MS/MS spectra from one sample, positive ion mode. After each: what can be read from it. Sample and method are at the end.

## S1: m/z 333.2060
m/z 287.2001; relInt 100; id C19H27O2+ (loss of CH2O2)
m/z 245.1477; relInt 43
m/z 149.0587; relInt 42; id C9H9O2+ (loss of C11H20O2)
m/z 163.0768; relInt 28
m/z 314.9545; relInt 14
m/z 203.1050; relInt 12; id C13H15O2+ (loss of C7H14O2)
m/z 175.0795; relInt 11
m/z 165.0910; relInt 11; id C10H13O2+ (loss of C10H16O2)
m/z 171.0754; relInt 10
m/z 199.1103; relInt 10; id C14H15O+ (loss of C6H14O3)
m/z 189.0933; relInt 10
m/z 205.1130; relInt 9
m/z 279.2416; relInt 9
m/z 225.1243; relInt 8
m/z 231.1354; relInt 7
m/z 191.0996; relInt 6
m/z 289.0227; relInt 3
m/z 287.3522; relInt 3
Identity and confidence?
Composition C20H29O4+; not identified further. This ion alone may not settle the call. (p = 0.95). RT 356 s.

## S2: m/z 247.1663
m/z 124.0870; relInt 100; id C6H10N3+ (loss of C6H9N3)
m/z 247.1643; relInt 28; id C12H19N6+ (precursor)
m/z 168.0901; relInt 9
m/z 148.0887; relInt 8
m/z 165.1085; relInt 3
What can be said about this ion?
Composition C12H19N6+; not identified further. (p = 0.98). RT 381 s.

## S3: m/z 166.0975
m/z 166.0973; relInt 100; id C8H12N3O+ (precursor)
m/z 124.0874; relInt 68; id C6H10N3+ (loss of C2H2O)
m/z 149.0716; relInt 26; id C8H9N2O+ (loss of NH3)
m/z 125.0896; relInt 12
Identity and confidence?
C8H12N3O+; most likely C8H11N3O as [M+H]+. No structure assigned. (p = 0.93). RT 398 s.
Chance of each structure for C8H11N3O [M+H]+: CC(=O)Nc1nc(N)ccc1C (in silico): 0.09; CC(=O)Nc1cc(C)cc(N)n1 (in silico): 0.03; CC(=O)Nc1ccc(C)c(N)n1 (in silico): 0.03; none of these: 0.85

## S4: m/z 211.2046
m/z 95.0859; relInt 100; id C7H11+ (loss of C7H16O)
m/z 71.0846; relInt 44; id C5H11+ (loss of C9H16O)
m/z 85.1024; relInt 23
m/z 81.0709; relInt 16; id C6H9+ (loss of C8H18O)
m/z 164.9483; relInt 11
m/z 83.0862; relInt 10; id C6H11+ (loss of C8H16O)
m/z 109.1026; relInt 10
Which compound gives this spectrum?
Composition C14H27O+; not identified further. (p = 1.00). RT 415 s.
Chance of each structure for C14H28O2 [M+H-H2O]+: 1-hydroxytetradecan-4-one, CCCCCCCCCCC(=O)CCCO: 0.12; Myristic acid, CCCCCCCCCCCCCC(=O)O: 0.11; 2-hydroxytetradecan-5-one, CCCCCCCCCC(=O)CCC(C)O: 0.10; none of these: 0.67

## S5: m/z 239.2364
m/z 95.0864; relInt 100; id C7H11+ (loss of C9H20O)
m/z 71.0864; relInt 53; id C5H11+ (loss of C11H20O)
m/z 85.0988; relInt 42
m/z 81.0706; relInt 39; id C6H9+ (loss of C10H22O)
m/z 109.1024; relInt 29
m/z 123.1155; relInt 29; id C9H15+ (loss of C7H16O)
m/z 111.1148; relInt 20
m/z 83.0844; relInt 16; id C6H11+ (loss of C10H20O)
m/z 85.0658; relInt 11; id C5H9O+ (loss of C11H22)
m/z 97.1008; relInt 11; id C7H13+ (loss of C9H18O)
m/z 121.1021; relInt 11; id C9H13+ (loss of C7H18O)
m/z 96.0891; relInt 10
m/z 99.1176; relInt 9; id C7H15+ (loss of C9H16O)
What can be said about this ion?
Composition C16H31O+; not identified further. Likely class: Fatty Acyls. (p = 1.00). RT 452 s.

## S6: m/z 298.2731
m/z 257.2464; relInt 100; id C16H33O2+ (loss of C2H3N)
m/z 239.2363; relInt 53; id C16H31O+ (loss of C2H5NO)
m/z 275.2534; relInt 31
m/z 131.1081; relInt 12
m/z 89.0602; relInt 11
m/z 139.1093; relInt 9
m/z 221.2223; relInt 9
m/z 109.1006; relInt 8; id C8H13+ (loss of C10H23NO2)
m/z 95.0862; relInt 8; id C7H11+
m/z 173.1543; relInt 8; id C10H21O2+ (loss of C8H15N)
m/z 139.1398; relInt 7
m/z 141.1614; relInt 7
m/z 107.0833; relInt 7
m/z 163.1456; relInt 7
m/z 97.1012; relInt 6; id C7H13+
m/z 137.1351; relInt 5
m/z 257.8811; relInt 4
m/z 258.2420; relInt 3
m/z 84.0713; relInt 3
Which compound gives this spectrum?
Composition C18H36NO2+; not identified further. (p = 0.95). RT 453 s.

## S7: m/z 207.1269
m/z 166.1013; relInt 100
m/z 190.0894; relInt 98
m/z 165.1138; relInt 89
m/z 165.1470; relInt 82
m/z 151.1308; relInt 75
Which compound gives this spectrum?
Unknown. RT 496 s.

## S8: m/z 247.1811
m/z 124.0871; relInt 100
m/z 148.0885; relInt 12; id C10H12O+•
m/z 124.1071; relInt 8
m/z 165.1127; relInt 4
m/z 189.1179; relInt 4
m/z 107.0626; relInt 2
m/z 206.1365; relInt 2
m/z 231.1295; relInt 2
What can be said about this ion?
Level 2: C15H22N2O | [M+H]+ | CC(=O)NCCCCNCC=Cc1ccccc1 Isomers are not excluded. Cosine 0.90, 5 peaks. RT 562 s.

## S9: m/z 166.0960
m/z 166.0983; relInt 100; id C8H12N3O+ (precursor)
m/z 124.0869; relInt 65; id C6H10N3+ (loss of C2H2O)
m/z 125.0828; relInt 11
m/z 149.0824; relInt 5
m/z 81.0439; relInt 4; id C4H5N2+ (loss of C4H7NO)
m/z 124.9295; relInt 1
m/z 124.9584; relInt 1
What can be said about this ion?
C8H12N3O+; most likely C8H11N3O as [M+H]+. No structure assigned. Likely class: Organonitrogen compounds. (p = 0.97). RT 587 s.
Chance of each structure for C8H11N3O [M+H]+: N-(2,5-dimethylpyrimidin-4-yl)acetamide, CC(=O)Nc1nc(C)ncc1C (in silico): 0.08; N-(2,6-dimethylpyrimidin-4-yl)acetamide, CC(=O)Nc1cc(C)nc(C)n1 (in silico): 0.06; N-(4,6-dimethylpyrimidin-2-yl)acetamide, CC(=O)Nc1nc(C)cc(C)n1: 0.06; none of these: 0.80

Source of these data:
Organism: Rosmarinus officinalis
Instrument: Maxis II qTOF
Sample: material: stem; setting: plant zone 3; method: Maxis II qTOF
Study: Rosmarinus officinalis - Rosemary plant - 3D molecular cartography
